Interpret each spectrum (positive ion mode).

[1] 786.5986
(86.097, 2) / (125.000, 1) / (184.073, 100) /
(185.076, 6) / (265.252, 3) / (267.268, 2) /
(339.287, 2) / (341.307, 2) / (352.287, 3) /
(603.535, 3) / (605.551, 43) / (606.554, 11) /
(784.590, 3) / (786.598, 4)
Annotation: PC 36:2, C44H84NO8P, [M+H]+; phosphatidylcholine by its class-specific fragments. Observed at 419 s.
Annotated peaks: 786.598 = C44H85NO8P+ precursor; 605.551 = C39H73O4+

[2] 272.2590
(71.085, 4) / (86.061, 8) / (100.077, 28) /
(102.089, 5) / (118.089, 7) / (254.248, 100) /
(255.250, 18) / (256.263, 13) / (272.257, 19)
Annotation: Likely formula C16H33NO2 ([M+H]+, ion C16H34NO2+). (p = 0.81). Observed at 327 s.
Candidates for C16H33NO2 [M+H]+, with the chance of each: 0.11 CCCCCCCCCCCCN1CCOC(O)C1 (in silico); 0.89 not listed
Annotated peaks: 272.257 = C16H34NO2+ precursor; 254.248 = C16H32NO+ (H2O lost); 100.077 = C5H10NO+; 86.061 = C4H8NO+; 71.085 = C5H11+

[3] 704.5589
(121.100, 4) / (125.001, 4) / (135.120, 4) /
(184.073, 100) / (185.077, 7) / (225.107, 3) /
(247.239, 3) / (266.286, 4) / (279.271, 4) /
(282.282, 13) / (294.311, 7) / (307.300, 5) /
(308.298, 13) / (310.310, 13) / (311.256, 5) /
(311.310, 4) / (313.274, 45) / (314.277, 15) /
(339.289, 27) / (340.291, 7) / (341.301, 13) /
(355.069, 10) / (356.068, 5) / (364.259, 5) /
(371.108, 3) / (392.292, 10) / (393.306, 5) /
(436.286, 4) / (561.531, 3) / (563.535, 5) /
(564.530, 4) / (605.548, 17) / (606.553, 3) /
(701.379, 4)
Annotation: Level 3: PC O-31:1 | C39H78NO7P | [M+H]+. Observed at 584 s.
Annotated peaks: 392.292 = C20H43NO4P+; 339.289 = C21H39O3+; 313.274 = C19H37O3+; 310.310 = C20H40NO+; 307.300 = C21H39O+

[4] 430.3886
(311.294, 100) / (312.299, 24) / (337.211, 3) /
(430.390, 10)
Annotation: The ion is C25H52NO4+. (p = 0.90). Observed at 437 s.
Annotated peaks: 430.390 = C25H52NO4+ precursor; 311.294 = C20H39O2+

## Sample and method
MS platform: maXis
Run type: blank
Title: SEED - Saliva Metabolomics
Accession: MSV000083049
